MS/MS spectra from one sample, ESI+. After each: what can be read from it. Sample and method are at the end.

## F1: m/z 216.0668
59.0467|5
86.0965|29 "C5H12N+ loss of C2H3NaO3S"
117.8433|5
124.0368|8 "C4H7NNaO2+ loss of C3H8OS"
144.0245|5
152.0687|100 "C6H11NNaO2+ loss of CH4OS"
197.0142|5
216.0677|99 "C7H15NNaO3S+ precursor"
Interpretation: C7H15NNaO3S+; most likely C7H15NO3S as [M+Na]+. No structure assigned. Likely class: Carboxylic acids and derivatives. This ion alone may not settle the call. Estimated probability 0.91. Observed at 1.5 min.

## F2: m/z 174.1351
55.0547|9
60.0561|14
72.0810|49 "C4H10N+ loss of C2H6N4O"
73.0398|5 "C2H5N2O+ loss of C4H11N3"
82.0654|22
88.0934|4
97.0762|8 "C5H9N2+ loss of CH7N3O"
98.0603|45
114.0550|5
114.1026|23 "C5H12N3+ loss of CH4N2O"
115.0869|44 "C5H11N2O+ loss of CH5N3"
128.0709|58
131.1295|72 "C5H15N4+ loss of HNCO"
152.8278|4
157.1087|100 "C6H13N4O+ loss of NH3"
174.1356|80 "C6H16N5O+ precursor"
Interpretation: C6H16N5O+; most likely C6H15N5O as [M+H]+. No structure assigned. Likely class: Carboxylic acids and derivatives. Estimated probability 0.99. Observed at 1.5 min.
Candidates for C6H15N5O [M+H]+, with the chance of each: 4-(diaminomethylideneamino)butylurea, N=C(N)NCCCCNC(N)=O (in silico) (20%); other (80%)

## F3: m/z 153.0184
65.0835|4
79.0179|28 "C5H3O+ loss of C2H2O3"
97.0286|7 "C5H5O2+ loss of C2O2"
107.0128|22
107.8950|4
125.0238|8 "C6H5O3+ loss of CO"
130.0169|6
143.0343|6
153.0186|100 "C7H5O4+ precursor"
Interpretation: Composition C7H5O4+; not identified further. Estimated probability 1.00. Observed at 4.3 min.

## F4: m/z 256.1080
130.0652|13 "C9H8N+ loss of C5H6N2O2"
157.0762|23 "C10H9N2+ loss of C4H5NO2"
158.0844|3 "C10H10N2+•"
183.0916|3 "C12H11N2+ loss of C2H3NO2"
185.0714|13 "C11H9N2O+ loss of C3H5NO"
256.1083|100 "C14H14N3O2+ precursor"
Interpretation: Composition C14H14N3O2+; not identified further. Estimated probability 1.00. Observed at 16.3 min.

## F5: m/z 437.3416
69.0701|5 "C5H9+"
75.0302|3
79.0546|3 "C6H7+"
81.0699|7 "C6H9+"
93.0701|4 "C7H9+"
95.0857|12 "C7H11+"
103.0190|3
105.0700|6 "C8H9+"
107.0857|4 "C8H11+"
119.0852|6 "C9H11+"
131.0853|3 "C10H11+"
135.1171|3 "C10H15+"
145.1013|11 "C11H13+"
157.1016|4 "C12H13+"
164.8800|3
189.1638|4 "C14H21+"
191.1790|4 "C14H23+"
197.1328|4 "C15H17+"
201.9410|3
229.1579|5
318.6702|3
419.3311|22 "C30H43O+ loss of H2O"
437.3424|100 "C30H45O2+ precursor"
Interpretation: Composition C30H45O2+; not identified further. Estimated probability 1.00. Observed at 16.8 min.

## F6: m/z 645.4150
81.0701|6 "C6H9+"
103.0541|46 "C8H7+"
105.0701|9 "C8H9+"
107.0857|7 "C8H11+"
119.0857|12 "C9H11+"
121.1012|6 "C9H13+"
121.9310|5
131.0493|85 "C9H7O+"
131.0857|8 "C10H11+"
157.1007|5 "C12H13+"
183.1167|8 "C14H15+"
197.1324|11 "C15H17+"
211.1485|19 "C16H19+"
229.1585|12 "C16H21O+"
360.9824|5
401.3228|7
419.3311|100 "C30H43O+"
437.3418|52 "C30H45O2+"
453.9220|5
585.3923|24
638.3996|6
645.4116|28 "C41H57O6+ precursor"
Interpretation: Composition C41H57O6+; not identified further. Estimated probability 0.98. Observed at 16.9 min.

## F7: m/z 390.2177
69.0701|31 "C5H9+"
155.0604|10 "C10H7N2+"
156.0684|7
157.0762|7 "C10H9N2+"
168.0812|2
169.0765|3
185.0713|3
207.0925|5 "C14H11N2+ loss of C10H17NO2"
223.1223|2
238.0975|3
253.0843|3
254.0925|18 "C14H12N3O2+ loss of C10H16"
266.0924|17 "C15H12N3O2+ loss of C9H16"
320.1393|2
321.1474|10
322.1553|100 "C19H20N3O2+ loss of C5H8"
334.1553|48 "C20H20N3O2+ loss of C4H8"
390.2172|39 "C24H28N3O2+ precursor"
Interpretation: C24H28N3O2+; most likely C24H27N3O2 as [M+H]+. No structure assigned. Estimated probability 0.98. Observed at 17.7 min.
Candidates for C24H27N3O2 [M+H]+, with the chance of each: C=CC(C)(C)c1[nH]c2c(CC=C(C)C)cccc2c1C=c1nc(O)c(=C)[nH]c1=O (11%); C=CC(C)(C)c1[nH]c2ccc(CC=C(C)C)cc2c1C=c1nc(O)c(=C)[nH]c1=O (5%); other (84%)

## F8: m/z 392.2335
69.0702|18 "C5H9+"
82.9940|3
121.0039|4
137.1264|3
156.0690|4
157.0760|5 "C10H9N2+"
169.0762|18 "C11H9N2+"
185.0710|5 "C11H9N2O+"
195.0915|5 "C13H11N2+ loss of C11H19NO2"
197.0717|24 "C12H9N2O+ loss of C12H21NO"
237.1026|4
268.1088|48 "C15H14N3O2+ loss of C9H16"
323.1625|11 "C19H21N3O2+•"
324.1712|100 "C19H22N3O2+ loss of C5H8"
336.1704|52 "C20H22N3O2+ loss of C4H8"
349.7995|3
392.2336|56 "C24H30N3O2+ precursor"
Interpretation: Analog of neoechinulin A (C=CC(C)(C)c1[nH]c2ccccc2c1C=C1NC(=O)C(C)NC1=O); mass difference +68.0626, +C5H8. That gives C24H29N3O2 ([M+H]+). The scaffold is a hypothesis. Observed at 17.7 min.

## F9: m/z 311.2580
55.0547|17 "C4H7+"
57.0339|5 "C3H5O+"
57.0702|5 "C4H9+"
62.0280|1
62.9441|1
67.0546|1 "C5H7+"
69.0702|12 "C5H9+"
81.0699|2 "C6H9+"
83.0856|12 "C6H11+"
91.0546|1 "C7H7+"
95.0860|1 "C7H11+"
97.1016|8 "C7H13+"
111.1169|2 "C8H15+"
121.1014|2 "C9H13+ loss of C10H22O3"
140.8911|1
178.1107|1
232.1674|1
311.2581|100 "C19H35O3+ precursor"
Interpretation: Composition C19H35O3+; not identified further. Likely class: Glycerolipids. Estimated probability 1.00. Observed at 18.0 min.

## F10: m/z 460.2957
69.0701|10 "C5H9+"
74.9585|4
113.1313|4
196.0292|4
208.1120|8 "C15H14N+"
237.1378|4
324.1700|9
332.2353|5
336.1712|16 "C20H22N3O2+ loss of C9H16"
369.2655|4
391.2248|9
392.2334|49 "C24H30N3O2+ loss of C5H8"
401.0396|4
404.2344|17 "C25H30N3O2+ loss of C4H8"
460.2963|100 "C29H38N3O2+ precursor"
Interpretation: C29H38N3O2+; most likely C29H37N3O2 as [M+H]+. No structure assigned. Estimated probability 0.96. Observed at 18.1 min.
Candidates for C29H37N3O2 [M+H]+, with the chance of each: C=CC(C)(C)c1[nH]c2c(C=CC(=C)C)cc(CC=C(C)C)cc2c1CC1N=C(O)C(C)N=C1O (in silico) (7%); C=CC(C)(C)c1[nH]c2c(C=CC(=C)C)c(CC=C(C)C)ccc2c1CC1NC(=O)C(C)NC1=O (in silico) (5%); C=CC(C)(C)c1[nH]c2ccc(C=CC(=C)C)c(CC=C(C)C)c2c1CC1NC(=O)C(C)NC1=O (in silico) (3%); other (85%)

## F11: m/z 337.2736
55.0547|5 "C4H7+"
67.0546|20 "C5H7+"
69.0701|4 "C5H9+"
79.0542|4 "C6H7+"
81.0702|16 "C6H9+"
95.0857|8 "C7H11+"
316.8174|4
337.2738|100 "C21H37O3+ precursor"
Interpretation: Composition C21H37O3+; not identified further. Estimated probability 1.00. Observed at 18.3 min.

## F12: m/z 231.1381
69.0338|3 "C4H5O+ loss of C11H14O"
69.0701|26 "C5H9+ loss of C10H10O2"
91.0544|2
105.0335|3
119.0855|2
129.0700|8 "C10H9+ loss of C5H10O2"
147.0808|7 "C10H11O+ loss of C5H8O"
149.0600|2
157.0648|2
160.0519|5
161.0596|2
175.0756|67 "C11H11O2+ loss of C4H8"
231.1382|100 "C15H19O2+ precursor"
Interpretation: C15H19O2+; most likely C15H18O2 as [M+H]+. No structure assigned. Estimated probability 0.79. Observed at 18.7 min.

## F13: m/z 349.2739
85.8726|4
92.9235|3
95.0853|3 "C7H11+"
108.0581|3 "C7H8O+•"
109.0652|13 "C7H9O+"
123.0810|7 "C8H11O+"
179.1434|25 "C12H19O+ loss of C10H18O2"
349.2740|100 "C22H37O3+ precursor"
Interpretation: Composition C22H37O3+; not identified further. Estimated probability 1.00. Observed at 18.8 min.

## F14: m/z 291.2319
60.9388|4
79.0544|29 "C6H7+"
81.0699|10 "C6H9+"
91.0544|23 "C7H7+"
93.0703|46 "C7H9+ loss of C12H22O2"
94.0003|4
95.0856|7 "C7H11+ loss of C12H20O2"
105.0699|6 "C8H9+ loss of C11H22O2"
107.0856|24 "C8H11+ loss of C11H20O2"
121.1018|11 "C9H13+ loss of C10H18O2"
135.1171|28 "C10H15+ loss of C9H16O2"
149.1334|18 "C11H17+ loss of C8H14O2"
161.1330|6 "C12H17+ loss of C7H14O2"
249.8222|5
259.2052|8 "C18H27O+ loss of CH4O"
291.2319|100 "C19H31O2+ precursor"
Interpretation: Composition C19H31O2+; not identified further. Likely class: Fatty Acyls. Estimated probability 1.00. Observed at 18.8 min.

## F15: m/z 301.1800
55.0546|3 "C4H7+"
69.0703|3 "C5H9+"
76.9961|2
121.0284|3 "C7H5O2+ loss of C12H20O"
131.0427|2
133.0652|5 "C9H9O+ loss of C10H16O2"
157.0642|3 "C11H9O+ loss of C8H16O2"
161.0599|17 "C10H9O2+ loss of C9H16O"
173.0601|3 "C11H9O2+ loss of C8H16O"
175.0410|3
187.8797|2
189.0542|5 "C11H9O3+ loss of C8H16"
245.1175|100 "C15H17O3+ loss of C4H8"
245.1412|5
301.1815|19 "C19H25O3+ precursor"
Interpretation: [M+H]+ of C19H24O3; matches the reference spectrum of c1(O)cc(C=CC(C)C)c(O)c(C=O)c1C=CC=CCCC. Observed at 19.0 min.

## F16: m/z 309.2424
55.0547|13 "C4H7+"
67.0546|19 "C5H7+"
69.0700|5 "C5H9+"
71.0857|18 "C5H11+"
73.9011|3
79.0545|22 "C6H7+"
81.0701|23 "C6H9+"
83.0492|3
91.0543|14 "C7H7+"
93.0701|23 "C7H9+"
95.0857|17 "C7H11+"
99.0806|33 "C6H11O+"
105.0699|5 "C8H9+"
107.0858|5 "C8H11+"
119.0862|4 "C9H11+ loss of C10H22O3"
121.1014|11 "C9H13+ loss of C10H20O3"
127.9257|2
135.1168|16 "C10H15+ loss of C9H18O3"
149.1326|4 "C11H17+ loss of C8H16O3"
151.1121|11 "C10H15O+ loss of C9H18O2"
161.1326|4
163.1113|3
179.1433|88 "C12H19O+ loss of C7H14O2"
221.1533|4
235.1699|3
277.2166|100 "C18H29O2+ loss of CH4O"
309.2430|13 "C19H33O3+ precursor"
Interpretation: Composition C19H33O3+; not identified further. Likely class: Fatty Acyls. Estimated probability 1.00. Observed at 19.4 min.

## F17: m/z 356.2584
91.0547|4
101.8941|2
105.0701|16 "C8H9+"
119.0855|10 "C9H11+"
131.0856|4 "C10H11+"
144.0938|4
145.1016|2
159.1172|4 "C12H15+ loss of C11H19NO2"
161.0965|3
191.0723|2
219.1177|4
234.1404|2
277.7597|2
307.2061|100 "C22H27O+ loss of CH7NO"
Interpretation: C23H34NO2+; most likely C23H30O2 as [M+NH4]+. No structure assigned. Estimated probability 0.94. Observed at 19.4 min.

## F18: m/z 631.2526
58.0602|2
276.0754|2
537.2272|19 "C27H30FN6O5+ loss of C2H6O4"
555.2358|14
581.2253|3 "C29H33N4O9+ loss of H3FN2"
587.2625|12 "C28H36FN6O7+ loss of CO2"
599.2768|2
613.2413|11 "C29H34FN6O8+ loss of H2O"
628.1946|2
631.2534|100 "C29H36FN6O9+ precursor"
Interpretation: Formula C29H35FN6O9 ([M+H]+), rings plus double bonds: 15. No structure assigned. Observed at 20.2 min.

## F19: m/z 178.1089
52.0392|6
58.0657|32 "C3H8N+ loss of C5H4N4"
88.0214|10
91.0543|100
119.0494|76
Interpretation: Composition C8H12N5+; not identified further. Estimated probability 0.94. Observed at 21.9 min.

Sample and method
Source: Camellia sinensis
MS platform: Thermo Q-Exactive Focus
Treatment: Fuzhuan brick tea
Factory: Shaanxi Gudu Fuzhuan Brick Tea Co. Ltd
Time: 2 years storage
Material: dark tea leaves
Title: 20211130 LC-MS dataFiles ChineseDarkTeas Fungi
